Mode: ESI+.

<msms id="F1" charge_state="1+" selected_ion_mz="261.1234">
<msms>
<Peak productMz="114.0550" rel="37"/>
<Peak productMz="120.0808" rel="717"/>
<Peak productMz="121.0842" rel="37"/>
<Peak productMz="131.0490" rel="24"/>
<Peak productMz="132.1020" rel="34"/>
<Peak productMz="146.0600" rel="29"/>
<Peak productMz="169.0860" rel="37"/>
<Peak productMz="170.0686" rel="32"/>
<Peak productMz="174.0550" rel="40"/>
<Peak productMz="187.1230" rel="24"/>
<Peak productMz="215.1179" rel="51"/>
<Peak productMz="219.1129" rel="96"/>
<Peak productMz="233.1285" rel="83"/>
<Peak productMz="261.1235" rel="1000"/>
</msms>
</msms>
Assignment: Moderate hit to cyclo(Phe-4-Hyp), O=C1NC(Cc2ccccc2)C(=O)N2CC(O)CC12; C14H16N2O3 as [M+H]+. The formula is firmer than the structure. Retention time: 2.2 min.
Peak assignments: 114.0550 C5H8NO2+ loss of C9H9NO | 131.0490 C9H7O+ loss of C5H10N2O2 | 187.1230 C12H15N2+ loss of C2H2O3 | 215.1179 C13H15N2O+ loss of CH2O2 | 233.1285 C13H17N2O2+ loss of CO | 261.1235 C14H17N2O3+ (precursor)

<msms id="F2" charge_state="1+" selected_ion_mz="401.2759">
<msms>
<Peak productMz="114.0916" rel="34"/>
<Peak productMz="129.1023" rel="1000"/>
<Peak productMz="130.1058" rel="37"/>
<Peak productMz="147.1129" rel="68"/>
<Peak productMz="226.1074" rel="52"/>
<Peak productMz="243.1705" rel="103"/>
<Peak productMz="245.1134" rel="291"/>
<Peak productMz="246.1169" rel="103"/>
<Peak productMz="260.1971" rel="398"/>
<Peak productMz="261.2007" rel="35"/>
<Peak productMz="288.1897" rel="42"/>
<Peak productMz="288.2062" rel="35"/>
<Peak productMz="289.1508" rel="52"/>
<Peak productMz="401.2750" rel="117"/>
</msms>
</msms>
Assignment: C19H37N4O5+; most likely C19H36N4O5 as [M+H]+. No structure assigned. (p = 0.98). Retention time: 2.4 min.
Peak assignments: 129.1023 C6H13N2O+ | 147.1129 C6H15N2O2+ | 226.1074 C11H16NO4+ loss of C8H21N3O | 243.1705 C12H23N2O3+ loss of C7H14N2O2 | 245.1134 C10H17N2O5+ loss of C9H20N2 | 260.1971 C12H26N3O3+ loss of C7H11NO2 | 289.1508 C11H21N4O5+ loss of C8H16 | 401.2750 C19H37N4O5+ (precursor)

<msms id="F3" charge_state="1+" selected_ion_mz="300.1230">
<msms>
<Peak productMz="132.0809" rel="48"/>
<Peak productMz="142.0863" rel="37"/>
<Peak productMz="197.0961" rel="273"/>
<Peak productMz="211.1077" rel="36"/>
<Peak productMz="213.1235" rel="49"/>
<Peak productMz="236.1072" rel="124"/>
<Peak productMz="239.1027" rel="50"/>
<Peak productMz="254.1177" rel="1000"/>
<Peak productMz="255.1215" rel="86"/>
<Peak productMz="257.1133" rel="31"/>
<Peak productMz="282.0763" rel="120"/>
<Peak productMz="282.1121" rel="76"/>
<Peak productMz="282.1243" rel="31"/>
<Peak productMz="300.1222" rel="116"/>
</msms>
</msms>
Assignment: Level 3: related to the [M+H]+ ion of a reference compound, O=C(O)C(Cc1ccc(O)cc1)NC(C(=O)O)c1ccccc1, with -O (-15.9949 Da). Likely C17H17NO4, observed as [M+H]+. The scaffold is a hypothesis. Retention time: 2.4 min.
Peak assignments: 132.0809 C9H10N+ loss of C8H8O4 | 197.0961 C14H13O+ loss of C3H5NO3 | 236.1072 C16H14NO+ loss of CH2O2 + H2O | 254.1177 C16H16NO2+ loss of CH2O2 | 282.1121 C17H16NO3+ loss of H2O | 300.1222 C17H18NO4+ (precursor)

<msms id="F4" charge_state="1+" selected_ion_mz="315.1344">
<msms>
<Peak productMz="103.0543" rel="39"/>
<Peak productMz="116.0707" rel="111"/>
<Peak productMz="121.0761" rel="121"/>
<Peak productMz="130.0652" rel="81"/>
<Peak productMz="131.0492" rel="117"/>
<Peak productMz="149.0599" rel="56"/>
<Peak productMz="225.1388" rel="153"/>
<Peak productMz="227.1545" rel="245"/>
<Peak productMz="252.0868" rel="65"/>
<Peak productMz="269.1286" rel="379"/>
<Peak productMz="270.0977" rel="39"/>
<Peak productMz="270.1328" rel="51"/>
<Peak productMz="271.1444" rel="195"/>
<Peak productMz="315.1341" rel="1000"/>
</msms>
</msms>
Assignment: C17H19N2O4+; most likely C17H18N2O4 as [M+H]+. No structure assigned. (p = 0.85). Retention time: 2.5 min.
Peak assignments: 103.0543 C8H7+ | 116.0707 C5H10NO2+ loss of C12H9NO2 | 121.0761 C7H9N2+ loss of C10H10O4 | 130.0652 C9H8N+ loss of C8H11NO4 | 131.0492 C9H7O+ loss of C8H12N2O3 | 149.0599 C9H9O2+ loss of C8H10N2O2 | 225.1388 C15H17N2+ loss of C2H2O4 | 227.1545 C15H19N2+ loss of C2O4 | 269.1286 C16H17N2O2+ loss of CH2O2 | 271.1444 C16H19N2O2+ loss of CO2 | 315.1341 C17H19N2O4+ (precursor)

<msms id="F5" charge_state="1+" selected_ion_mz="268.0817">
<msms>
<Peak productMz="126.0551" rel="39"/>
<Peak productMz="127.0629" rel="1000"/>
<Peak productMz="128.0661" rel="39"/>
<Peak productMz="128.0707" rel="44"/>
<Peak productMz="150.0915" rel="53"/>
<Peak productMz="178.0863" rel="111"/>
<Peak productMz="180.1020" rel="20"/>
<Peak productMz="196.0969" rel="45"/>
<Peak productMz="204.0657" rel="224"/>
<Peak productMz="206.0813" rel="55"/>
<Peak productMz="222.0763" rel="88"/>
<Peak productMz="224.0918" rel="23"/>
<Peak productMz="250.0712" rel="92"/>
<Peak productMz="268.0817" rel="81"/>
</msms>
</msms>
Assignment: C12H14NO6+; most likely C12H13NO6 as [M+H]+. No structure assigned. (p = 0.82). Retention time: 2.6 min.
Peak assignments: 128.0707 C6H10NO2+ loss of C6H4O4 | 150.0915 C9H12NO+ loss of C3H2O5 | 178.0863 C10H12NO2+ loss of C2H2O4 | 196.0969 C10H14NO3+ loss of C2O3 | 204.0657 C11H10NO3+ loss of CH2O2 + H2O | 206.0813 C11H12NO3+ loss of CH2O3 | 222.0763 C11H12NO4+ loss of CH2O2 | 250.0712 C12H12NO5+ loss of H2O | 268.0817 C12H14NO6+ (precursor)

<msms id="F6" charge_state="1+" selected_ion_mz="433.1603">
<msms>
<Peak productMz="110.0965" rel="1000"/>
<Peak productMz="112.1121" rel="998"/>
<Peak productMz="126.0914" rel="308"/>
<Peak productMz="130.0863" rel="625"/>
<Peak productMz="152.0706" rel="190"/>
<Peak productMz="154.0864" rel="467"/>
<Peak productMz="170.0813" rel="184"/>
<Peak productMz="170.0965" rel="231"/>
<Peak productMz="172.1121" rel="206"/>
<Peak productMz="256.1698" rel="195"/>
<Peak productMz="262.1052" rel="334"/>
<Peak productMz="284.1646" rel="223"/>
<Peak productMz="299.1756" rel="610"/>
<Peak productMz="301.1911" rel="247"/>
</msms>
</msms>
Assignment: Level 4: C21H24N2O8 | [M+H]+. Retention time: 2.6 min.
Peak assignments: 110.0965 C7H12N+ | 112.1121 C7H14N+ | 126.0914 C7H12NO+ | 130.0863 C6H12NO2+ | 152.0706 C8H10NO2+ | 154.0864 C8H12NO2+ | 170.0813 C8H12NO3+ | 170.0965 C12H12N+ | 172.1121 C12H14N+ | 256.1698 C17H22NO+ loss of C4H3NO7 | 284.1646 C18H22NO2+ loss of C3H3NO6 | 299.1756 C18H23N2O2+ loss of C3H2O6 | 301.1911 C18H25N2O2+ loss of C3O6

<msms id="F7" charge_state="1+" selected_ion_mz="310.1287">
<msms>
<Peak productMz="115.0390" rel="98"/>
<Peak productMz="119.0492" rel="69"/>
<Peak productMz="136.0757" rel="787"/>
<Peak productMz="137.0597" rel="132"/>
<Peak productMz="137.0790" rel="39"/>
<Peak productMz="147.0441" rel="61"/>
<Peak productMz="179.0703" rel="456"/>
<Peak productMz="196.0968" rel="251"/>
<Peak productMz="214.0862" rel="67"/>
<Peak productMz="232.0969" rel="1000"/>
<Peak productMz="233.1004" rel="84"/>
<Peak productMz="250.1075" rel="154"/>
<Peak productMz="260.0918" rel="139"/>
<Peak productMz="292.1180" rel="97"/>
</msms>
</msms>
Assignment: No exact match. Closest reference: 3-hydroxypentanoyl tyrosine, CCC(O)CC(=O)NC(Cc1ccc(O)cc1)C(=O)O ([M+H]+ 282.1336), shifted by +27.9949 (+CO). Formula C15H19NO6, [M+H]+. The formula is firmer than the structure. Retention time: 2.7 min.
Peak assignments: 115.0390 C5H7O3+ loss of C10H13NO3 | 119.0492 C8H7O+ loss of C7H13NO5 | 136.0757 C8H10NO+ loss of C7H10O5 | 137.0597 C8H9O2+ loss of C7H11NO4 | 147.0441 C9H7O2+ loss of C6H13NO4 | 179.0703 C10H11O3+ loss of C5H9NO3 | 196.0968 C10H14NO3+ loss of C5H6O3 | 232.0969 C13H14NO3+ loss of C2H6O3 | 250.1075 C13H16NO4+ loss of C2H4O2

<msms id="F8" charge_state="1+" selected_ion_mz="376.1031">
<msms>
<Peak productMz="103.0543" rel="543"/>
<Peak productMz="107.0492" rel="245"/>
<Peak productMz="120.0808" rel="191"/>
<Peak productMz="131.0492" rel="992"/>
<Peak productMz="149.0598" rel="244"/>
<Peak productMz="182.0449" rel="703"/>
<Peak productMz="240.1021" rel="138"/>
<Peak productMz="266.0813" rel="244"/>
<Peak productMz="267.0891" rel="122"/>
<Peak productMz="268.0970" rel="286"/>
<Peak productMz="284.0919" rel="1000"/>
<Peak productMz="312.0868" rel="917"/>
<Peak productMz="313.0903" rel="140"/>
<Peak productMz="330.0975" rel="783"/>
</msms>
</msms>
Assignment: Ion formula C18H18NO8+; adduct and structure open. Class: Carboxylic acids and derivatives. (p = 0.99). Retention time: 2.8 min.
Peak assignments: 103.0543 C8H7+ | 107.0492 C7H7O+ | 131.0492 C9H7O+ | 149.0598 C9H9O2+ | 182.0449 C8H8NO4+ loss of C10H10O4 | 240.1021 C15H14NO2+ loss of C3H4O6 | 266.0813 C16H12NO3+ loss of C2H6O5 | 267.0891 C16H13NO3+• | 268.0970 C16H14NO3+ loss of C2H4O5 | 284.0919 C16H14NO4+ loss of C2H4O4 | 312.0868 C17H14NO5+ loss of CH2O2 + H2O | 330.0975 C17H16NO6+ loss of CH2O2

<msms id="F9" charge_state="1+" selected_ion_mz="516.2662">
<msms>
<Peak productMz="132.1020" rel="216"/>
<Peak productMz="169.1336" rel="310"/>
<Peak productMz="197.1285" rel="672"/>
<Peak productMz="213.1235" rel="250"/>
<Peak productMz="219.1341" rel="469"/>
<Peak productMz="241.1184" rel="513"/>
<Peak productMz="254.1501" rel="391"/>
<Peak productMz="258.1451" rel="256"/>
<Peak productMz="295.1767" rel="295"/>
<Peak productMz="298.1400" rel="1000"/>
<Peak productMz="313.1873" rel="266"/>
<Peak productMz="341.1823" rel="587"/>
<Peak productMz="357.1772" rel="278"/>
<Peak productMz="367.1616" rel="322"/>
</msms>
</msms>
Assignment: C22H38N5O9+; most likely C22H37N5O9 as [M+H]+. No structure assigned. Class: Carboxylic acids and derivatives. (p = 0.96). Retention time: 2.8 min.
Peak assignments: 132.1020 C6H14NO2+ | 169.1336 C9H17N2O+ | 197.1285 C10H17N2O2+ | 213.1235 C10H17N2O3+ | 219.1341 C9H19N2O4+ | 241.1184 C11H17N2O4+ | 254.1501 C12H20N3O3+ | 258.1451 C11H20N3O4+ | 295.1767 C14H23N4O3+ | 298.1400 C13H20N3O5+ | 313.1873 C14H25N4O4+ | 341.1823 C15H25N4O5+ loss of C7H13NO4 | 357.1772 C15H25N4O6+ loss of C7H13NO3 | 367.1616 C16H23N4O6+ loss of C6H15NO3

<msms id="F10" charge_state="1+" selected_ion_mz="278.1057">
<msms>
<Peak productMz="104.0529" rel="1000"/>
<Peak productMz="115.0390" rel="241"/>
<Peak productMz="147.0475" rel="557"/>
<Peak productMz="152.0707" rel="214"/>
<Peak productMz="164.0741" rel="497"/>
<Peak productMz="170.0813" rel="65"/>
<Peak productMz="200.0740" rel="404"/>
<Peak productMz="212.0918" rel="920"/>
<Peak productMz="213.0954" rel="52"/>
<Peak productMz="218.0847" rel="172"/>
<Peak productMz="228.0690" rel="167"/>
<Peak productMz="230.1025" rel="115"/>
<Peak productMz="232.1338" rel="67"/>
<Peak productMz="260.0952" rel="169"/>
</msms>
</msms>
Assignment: C11H20NO5S+; most likely C11H19NO5S as [M+H]+. No structure assigned. Class: Carboxylic acids and derivatives. (p = 1.00). Retention time: 2.8 min.
Peak assignments: 104.0529 C4H10NS+ loss of C7H10O5 | 115.0390 C5H7O3+ loss of C6H13NO2S | 147.0475 C6H11O2S+ loss of C5H9NO3 | 152.0707 C8H10NO2+ loss of C3H10O3S | 164.0741 C6H14NO2S+ loss of C5H6O3 | 170.0813 C8H12NO3+ loss of C3H8O2S | 200.0740 C9H14NO2S+ loss of C2H6O3 | 212.0918 C10H14NO4+ loss of CH6OS | 218.0847 C9H16NO3S+ loss of C2H4O2 | 228.0690 C10H14NO3S+ loss of CH6O2 | 230.1025 C10H16NO5+ loss of CH4S | 260.0952 C11H18NO4S+ loss of H2O

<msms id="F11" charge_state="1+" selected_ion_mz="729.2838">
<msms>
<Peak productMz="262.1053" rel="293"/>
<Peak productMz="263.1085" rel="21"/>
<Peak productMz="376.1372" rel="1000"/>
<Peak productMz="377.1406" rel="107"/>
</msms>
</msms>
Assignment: C34H46N2NaO14+; most likely C17H23NO7 as [2M+Na]+. No structure assigned. Class: Carboxylic acids and derivatives. This ion alone may not settle the call. (p = 0.91). Retention time: 2.9 min.
Peak assignments: 262.1053 C12H17NNaO4+ | 376.1372 C17H23NNaO7+

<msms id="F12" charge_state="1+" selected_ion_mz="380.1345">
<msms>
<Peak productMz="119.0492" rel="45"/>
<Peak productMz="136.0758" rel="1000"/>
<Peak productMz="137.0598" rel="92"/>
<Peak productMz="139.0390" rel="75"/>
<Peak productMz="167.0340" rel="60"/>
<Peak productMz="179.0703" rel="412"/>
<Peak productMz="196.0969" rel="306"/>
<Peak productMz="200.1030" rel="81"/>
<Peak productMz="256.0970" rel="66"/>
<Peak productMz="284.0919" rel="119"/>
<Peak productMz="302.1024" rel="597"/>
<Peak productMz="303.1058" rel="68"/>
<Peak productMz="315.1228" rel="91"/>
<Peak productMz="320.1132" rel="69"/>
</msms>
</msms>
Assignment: Best ion formula, uncertain: C18H22NO8+. (p = 0.82). Retention time: 3.0 min.
Peak assignments: 119.0492 C8H7O+ | 136.0758 C8H10NO+ | 137.0598 C8H9O2+ | 139.0390 C7H7O3+ | 167.0340 C8H7O4+ | 179.0703 C10H11O3+ | 196.0969 C10H14NO3+ loss of C8H8O5 | 256.0970 C15H14NO3+ loss of C3H8O5 | 284.0919 C16H14NO4+ loss of C2H8O4 | 302.1024 C16H16NO5+ loss of C2H6O3 | 320.1132 C16H18NO6+ loss of C2H4O2

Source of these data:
Sample origin: Pedobacter sp. CF074
Mass spectrometer: Q Exactive
Run details: material: culture supernatant; strain: Pedobacter sp. CF074; medium: R2A; extract: methanol-water (1:1); method: C18 reverse phase, positive mode, Q Exactive
Title: Populus trees 153 microbial isolates
